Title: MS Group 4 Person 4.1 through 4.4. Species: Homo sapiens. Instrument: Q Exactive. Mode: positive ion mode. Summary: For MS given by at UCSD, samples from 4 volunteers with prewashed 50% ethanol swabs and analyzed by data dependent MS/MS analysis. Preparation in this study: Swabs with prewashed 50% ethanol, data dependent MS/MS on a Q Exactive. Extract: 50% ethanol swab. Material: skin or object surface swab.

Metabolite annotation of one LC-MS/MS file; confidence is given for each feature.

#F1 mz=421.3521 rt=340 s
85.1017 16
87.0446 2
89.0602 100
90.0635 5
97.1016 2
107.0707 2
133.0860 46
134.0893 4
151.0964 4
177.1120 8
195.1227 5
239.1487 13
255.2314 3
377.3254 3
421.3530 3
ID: Fragment formulas: 239.1487 C10H23O6+, 195.1227 C8H19O5+, 85.1017 C6H13+. C23H49O6+; most likely C23H48O6 as [M+H]+. No structure assigned. Likely class: Organooxygen compounds.
Candidates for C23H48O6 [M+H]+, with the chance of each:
- 2-[2-[2-[2-(2-tridecoxyethoxy)ethoxy]ethoxy]ethoxy]ethanol, CCCCCCCCCCCCCOCCOCCOCCOCCOCCO: 30%
- not listed: 70%

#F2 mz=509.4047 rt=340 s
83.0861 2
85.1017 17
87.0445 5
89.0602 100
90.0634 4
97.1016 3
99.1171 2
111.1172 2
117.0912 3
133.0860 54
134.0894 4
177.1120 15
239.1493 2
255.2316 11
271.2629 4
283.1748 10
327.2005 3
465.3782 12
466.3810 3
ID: Fragments: 465.3782 C25H53O7+, 255.2316 C16H31O2+, 85.1017 C6H13+. C27H57O8+; most likely C27H56O8 as [M+H]+. No structure assigned. Likely class: Organooxygen compounds.
Candidates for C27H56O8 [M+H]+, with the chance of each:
- CCCCCCCCCCCCCOCCOCCOCCOCCOCCOCCOCCO: 13%
- CC(C)CCCCCCCCCCOCCOCCOCCOCCOCCOCCOCCO: 9%
- not listed: 78%

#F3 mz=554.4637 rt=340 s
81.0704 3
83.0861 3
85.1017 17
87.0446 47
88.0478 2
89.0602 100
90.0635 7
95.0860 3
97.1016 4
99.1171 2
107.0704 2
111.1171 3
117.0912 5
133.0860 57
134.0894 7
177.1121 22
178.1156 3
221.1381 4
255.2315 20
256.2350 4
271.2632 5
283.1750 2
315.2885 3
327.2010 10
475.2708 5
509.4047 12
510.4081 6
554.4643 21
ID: Fragments: 509.4047 C27H57O8+, 255.2315 C16H31O2+, 87.0446 C4H7O2+, 85.1017 C6H13+. C29H64NO8+; most likely C29H60O8 as [M+NH4]+. No structure assigned. Likely class: Organooxygen compounds.
Candidates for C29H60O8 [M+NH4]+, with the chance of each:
- CCCCCCCCCCCCCCCOCCOCCOCCOCCOCCOCCOCCO: 48%
- not listed: 52%

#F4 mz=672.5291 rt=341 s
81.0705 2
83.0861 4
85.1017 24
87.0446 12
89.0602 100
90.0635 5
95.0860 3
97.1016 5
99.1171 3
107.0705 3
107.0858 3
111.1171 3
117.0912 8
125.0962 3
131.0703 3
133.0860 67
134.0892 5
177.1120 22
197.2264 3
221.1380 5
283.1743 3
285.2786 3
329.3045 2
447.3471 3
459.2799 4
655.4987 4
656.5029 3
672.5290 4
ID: Fragment formulas: 133.0860 C6H13O3+, 89.0602 C4H9O2+. C34H74NO11+; most likely C34H70O11 as [M+NH4]+. No structure assigned. Likely class: Organooxygen compounds.
Candidates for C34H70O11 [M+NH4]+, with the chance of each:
- CCCCCCCCCCCCCCOCCOCCOCCOCCOCCOCCOCCOCCOCCOCCO: 50%
- not listed: 50%

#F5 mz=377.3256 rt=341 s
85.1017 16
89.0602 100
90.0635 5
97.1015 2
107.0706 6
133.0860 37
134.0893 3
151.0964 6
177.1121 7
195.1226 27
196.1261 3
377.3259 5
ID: Main product ions: 195.1226 C8H19O5+, 151.0964 C6H15O4+, 107.0706 C4H11O3+, 85.1017 C6H13+. Composition C21H45O5+; not identified further. Likely class: Organooxygen compounds.

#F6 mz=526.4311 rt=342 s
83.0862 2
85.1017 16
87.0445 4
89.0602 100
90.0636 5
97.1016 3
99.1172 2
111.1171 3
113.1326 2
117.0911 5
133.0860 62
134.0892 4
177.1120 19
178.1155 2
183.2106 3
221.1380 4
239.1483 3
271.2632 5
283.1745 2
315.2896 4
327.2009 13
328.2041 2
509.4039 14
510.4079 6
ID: C27H60NO8+; most likely C27H56O8 as [M+NH4]+. No structure assigned. Likely class: Organooxygen compounds.
Candidates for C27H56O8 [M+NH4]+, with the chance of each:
- CCCCCCCCCCCCCOCCOCCOCCOCCOCCOCCOCCO: 19%
- CCCCCCCCCCCC(C)OCCOCCOCCOCCOCCOCCOCCO (in silico): 10%
- not listed: 71%

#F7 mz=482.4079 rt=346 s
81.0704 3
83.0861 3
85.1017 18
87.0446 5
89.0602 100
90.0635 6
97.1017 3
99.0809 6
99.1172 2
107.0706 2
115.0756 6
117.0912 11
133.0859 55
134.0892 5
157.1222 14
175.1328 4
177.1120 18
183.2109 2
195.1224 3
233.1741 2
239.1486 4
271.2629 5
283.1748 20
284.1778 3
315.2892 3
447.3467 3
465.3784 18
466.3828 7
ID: Fragments: 465.3784 C25H53O7+, 283.1748 C12H27O7+, 157.1222 C9H17O2+, 117.0912 C6H13O2+, 115.0756 C6H11O2+, 85.1017 C6H13+. C25H56NO7+; most likely C25H52O7 as [M+NH4]+. No structure assigned. Likely class: Organooxygen compounds.
Candidates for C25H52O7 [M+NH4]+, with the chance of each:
- CCCCCCCCCCCCCOCCOCCOCCOCCOCCOCCO: 30%
- CC(C)CCCCCCCCCCOCCOCCOCCOCCOCCOCCO: 9%
- not listed: 61%

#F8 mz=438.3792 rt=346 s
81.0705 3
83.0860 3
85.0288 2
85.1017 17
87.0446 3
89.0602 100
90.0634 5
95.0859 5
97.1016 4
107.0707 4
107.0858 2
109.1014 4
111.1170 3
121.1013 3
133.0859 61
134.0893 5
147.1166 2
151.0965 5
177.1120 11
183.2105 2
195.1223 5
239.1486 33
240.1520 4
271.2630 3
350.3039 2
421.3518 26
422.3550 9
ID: Peaks explained: 421.3518 C23H49O6+, 239.1486 C10H23O6+, 195.1223 C8H19O5+, 151.0965 C6H15O4+, 95.0859 C7H11+, 85.1017 C6H13+. C23H52NO6+; most likely C23H48O6 as [M+NH4]+. No structure assigned. Likely class: Organooxygen compounds.
Candidates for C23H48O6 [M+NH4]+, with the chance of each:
- 2-[2-[2-[2-(2-tridecoxyethoxy)ethoxy]ethoxy]ethoxy]ethanol, CCCCCCCCCCCCCOCCOCCOCCOCCOCCO: 30%
- not listed: 70%

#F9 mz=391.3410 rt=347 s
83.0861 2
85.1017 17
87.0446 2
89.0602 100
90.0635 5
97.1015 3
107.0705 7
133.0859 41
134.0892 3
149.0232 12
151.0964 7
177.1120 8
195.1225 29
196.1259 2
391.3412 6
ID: Fragments: 195.1225 C8H19O5+, 151.0964 C6H15O4+, 107.0705 C4H11O3+, 85.1017 C6H13+. Composition C22H47O5+; not identified further. Likely class: Organooxygen compounds.

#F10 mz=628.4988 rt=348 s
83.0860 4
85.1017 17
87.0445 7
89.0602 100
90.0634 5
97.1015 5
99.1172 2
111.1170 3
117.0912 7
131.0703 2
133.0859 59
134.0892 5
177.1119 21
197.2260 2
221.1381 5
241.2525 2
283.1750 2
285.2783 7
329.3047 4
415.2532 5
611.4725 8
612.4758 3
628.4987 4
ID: Assigned ions: 177.1119 C8H17O4+, 133.0859 C6H13O3+, 89.0602 C4H9O2+. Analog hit: Polidocanol | CCCCCCCCCCCCOCCOCCOCCOCCOCCOCCOCCOCCOCCO | [M+NH4]+ | delta +28.0313 | +C2H4. Likely C32H66O10, observed as [M+NH4]+. Reads as C2H4 more (chain two carbons longer, or two methyls). The link is tentative.

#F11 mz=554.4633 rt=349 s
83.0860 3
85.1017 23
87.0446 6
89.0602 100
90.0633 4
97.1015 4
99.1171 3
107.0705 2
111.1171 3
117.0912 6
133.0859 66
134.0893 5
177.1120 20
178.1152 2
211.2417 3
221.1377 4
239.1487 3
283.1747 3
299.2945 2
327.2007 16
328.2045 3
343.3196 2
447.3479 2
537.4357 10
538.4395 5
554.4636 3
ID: Main product ions: 537.4357 C29H61O8+, 327.2007 C14H31O8+, 117.0912 C6H13O2+, 97.1015 C7H13+, 87.0446 C4H7O2+, 85.1017 C6H13+. Level 3: related to the [M+NH4]+ ion of Polidocanol, CCCCCCCCCCCCOCCOCCOCCOCCOCCOCCOCCOCCOCCO, with -CH2O2 (-46.0055 Da). So [M+NH4]+ of C29H60O8. The formula is firmer than the structure.

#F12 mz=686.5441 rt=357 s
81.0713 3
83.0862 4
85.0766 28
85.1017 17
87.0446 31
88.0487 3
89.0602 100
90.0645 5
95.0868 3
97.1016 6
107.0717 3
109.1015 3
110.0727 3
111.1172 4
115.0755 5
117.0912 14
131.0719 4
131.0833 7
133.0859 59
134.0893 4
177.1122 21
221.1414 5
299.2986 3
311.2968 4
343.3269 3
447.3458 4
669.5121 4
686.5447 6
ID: Fragment formulas: 177.1122 C8H17O4+, 133.0859 C6H13O3+, 89.0602 C4H9O2+, 87.0446 C4H7O2+. C35H76NO11+; most likely C35H72O11 as [M+NH4]+. No structure assigned. Likely class: Organooxygen compounds.
Candidates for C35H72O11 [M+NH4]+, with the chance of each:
- CCCCCCCCCCCCCCCOCCOCCOCCOCCOCCOCCOCCOCCOCCOCCO: 53%
- not listed: 47%

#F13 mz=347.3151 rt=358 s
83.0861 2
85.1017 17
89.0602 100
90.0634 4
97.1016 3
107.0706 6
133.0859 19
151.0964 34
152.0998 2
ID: Main product ions: 151.0964 C6H15O4+, 107.0706 C4H11O3+, 85.1017 C6H13+. Composition C20H43O4+; not identified further. Likely class: Organooxygen compounds.

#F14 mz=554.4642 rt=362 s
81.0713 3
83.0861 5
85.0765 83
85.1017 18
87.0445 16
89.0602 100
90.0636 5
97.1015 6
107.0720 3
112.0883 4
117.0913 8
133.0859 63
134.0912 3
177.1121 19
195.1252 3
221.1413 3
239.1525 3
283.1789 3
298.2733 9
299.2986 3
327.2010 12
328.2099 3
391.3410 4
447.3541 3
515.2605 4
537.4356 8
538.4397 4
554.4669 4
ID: Fragment formulas: 87.0445 C4H7O2+, 85.1017 C6H13+. C29H64NO8+; most likely C29H60O8 as [M+NH4]+. No structure assigned. Likely class: Organooxygen compounds.
Candidates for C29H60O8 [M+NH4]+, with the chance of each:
- CCCCCCCCCCCCCCCOCCOCCOCCOCCOCCOCCOCCO: 48%
- not listed: 52%

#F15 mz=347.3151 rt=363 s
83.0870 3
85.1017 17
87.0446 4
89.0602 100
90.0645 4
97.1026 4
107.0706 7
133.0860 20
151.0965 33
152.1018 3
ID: Peaks explained: 151.0965 C6H15O4+, 107.0706 C4H11O3+, 87.0446 C4H7O2+, 85.1017 C6H13+. Composition C20H43O4+; not identified further. Likely class: Organooxygen compounds.

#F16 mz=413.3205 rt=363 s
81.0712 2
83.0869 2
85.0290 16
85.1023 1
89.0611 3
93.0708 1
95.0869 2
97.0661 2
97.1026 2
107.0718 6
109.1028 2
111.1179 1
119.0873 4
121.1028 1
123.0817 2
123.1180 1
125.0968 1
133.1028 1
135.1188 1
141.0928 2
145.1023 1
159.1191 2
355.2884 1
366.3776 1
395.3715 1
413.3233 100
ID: Unknown.

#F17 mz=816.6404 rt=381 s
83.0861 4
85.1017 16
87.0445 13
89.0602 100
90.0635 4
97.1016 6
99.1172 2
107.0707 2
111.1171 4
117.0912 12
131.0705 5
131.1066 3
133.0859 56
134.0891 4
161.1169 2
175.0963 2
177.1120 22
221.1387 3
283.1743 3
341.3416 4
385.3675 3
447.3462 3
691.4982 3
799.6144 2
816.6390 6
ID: Fragment formulas: 177.1120 C8H17O4+, 133.0859 C6H13O3+, 117.0912 C6H13O2+, 89.0602 C4H9O2+, 87.0445 C4H7O2+, 85.1017 C6H13+. C42H90NO13+; most likely C42H86O13 as [M+NH4]+. No structure assigned. Likely class: Organooxygen compounds.
Candidates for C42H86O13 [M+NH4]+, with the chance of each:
- CCCCCCCCCCCCCCCCCCOCCOCCOCCOCCOCCOCCOCCOCCOCCOCCOCCOCCO: 30%
- not listed: 70%

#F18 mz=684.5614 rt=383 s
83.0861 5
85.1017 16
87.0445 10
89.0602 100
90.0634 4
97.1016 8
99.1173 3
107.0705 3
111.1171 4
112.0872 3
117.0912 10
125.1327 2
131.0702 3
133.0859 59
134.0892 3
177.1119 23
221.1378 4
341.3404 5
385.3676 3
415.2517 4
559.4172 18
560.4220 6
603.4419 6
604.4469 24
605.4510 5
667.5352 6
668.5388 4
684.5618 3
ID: Fragment formulas: 117.0912 C6H13O2+, 85.1017 C6H13+. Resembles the [M+NH4]+ spectrum of Polidocanol (CCCCCCCCCCCCOCCOCCOCCOCCOCCOCCOCCOCCOCCO, m/z 600.4681); the precursor differs by +C6H12. So [M+NH4]+ of C36H74O10. The link is tentative.

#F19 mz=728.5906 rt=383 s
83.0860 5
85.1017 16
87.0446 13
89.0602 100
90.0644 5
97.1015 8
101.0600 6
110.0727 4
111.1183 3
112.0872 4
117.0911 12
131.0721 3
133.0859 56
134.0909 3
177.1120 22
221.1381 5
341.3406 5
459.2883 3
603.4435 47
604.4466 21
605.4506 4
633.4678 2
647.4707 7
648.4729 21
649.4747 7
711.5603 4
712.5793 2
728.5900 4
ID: C38H82NO11+; most likely C38H78O11 as [M+NH4]+. No structure assigned. Likely class: Organooxygen compounds.
Candidates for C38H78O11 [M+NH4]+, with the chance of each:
- CCCCCCCCCCCCCCCCCCOCCOCCOCCOCCOCCOCCOCCOCCOCCOCCO: 52%
- not listed: 48%

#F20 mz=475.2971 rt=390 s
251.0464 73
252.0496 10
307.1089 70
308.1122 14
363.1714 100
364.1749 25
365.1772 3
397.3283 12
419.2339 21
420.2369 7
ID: Main product ions: 419.2339 C24H36O4P+, 363.1714 C20H28O4P+, 307.1089 C16H20O4P+, 251.0464 C12H12O4P+. C28H44O4P+; most likely C28H43O4P as [M+H]+. No structure assigned. Likely class: Organic phosphoric acids and derivatives.
Candidates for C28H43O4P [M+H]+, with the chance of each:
- bis(2,4-ditert-butylphenyl) hydrogen phosphate, CC(C)(C)c1ccc(OP(=O)(O)Oc2ccc(C(C)(C)C)cc2C(C)(C)C)c(C(C)(C)C)c1: 30%
- bis(2,6-ditert-butylphenyl) hydrogen phosphate, CC(C)(C)c1cccc(C(C)(C)C)c1OP(=O)(O)Oc1c(C(C)(C)C)cccc1C(C)(C)C: 7%
- CC(C)(C)CC(C)(C)c1ccc(OP(=O)(O)Oc2ccc(C(C)(C)CC(C)(C)C)cc2)cc1: 4%
- bis(3,5-ditert-butylphenyl) hydrogen phosphate, CC(C)(C)c1cc(OP(=O)(O)Oc2cc(C(C)(C)C)cc(C(C)(C)C)c2)cc(C(C)(C)C)c1: 3%
- not listed: 56%

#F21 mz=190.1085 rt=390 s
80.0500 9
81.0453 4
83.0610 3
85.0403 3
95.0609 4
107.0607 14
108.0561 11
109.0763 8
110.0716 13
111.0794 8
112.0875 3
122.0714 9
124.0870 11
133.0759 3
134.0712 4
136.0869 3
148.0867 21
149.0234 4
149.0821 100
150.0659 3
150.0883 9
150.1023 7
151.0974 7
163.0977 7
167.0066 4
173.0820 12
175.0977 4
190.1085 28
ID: Assigned ions: 149.0821 C7H9N4+, 148.0867 C8H10N3+. Composition C9H12N5+; not identified further.

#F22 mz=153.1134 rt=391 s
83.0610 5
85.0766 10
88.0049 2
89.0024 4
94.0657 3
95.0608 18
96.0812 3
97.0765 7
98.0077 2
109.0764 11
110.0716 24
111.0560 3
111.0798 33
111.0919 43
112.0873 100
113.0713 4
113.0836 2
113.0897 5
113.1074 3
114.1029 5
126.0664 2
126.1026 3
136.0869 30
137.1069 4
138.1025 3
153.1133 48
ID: Assigned ions: 112.0873 C5H10N3+, 111.0919 C6H11N2+. Composition C7H13N4+; not identified further.
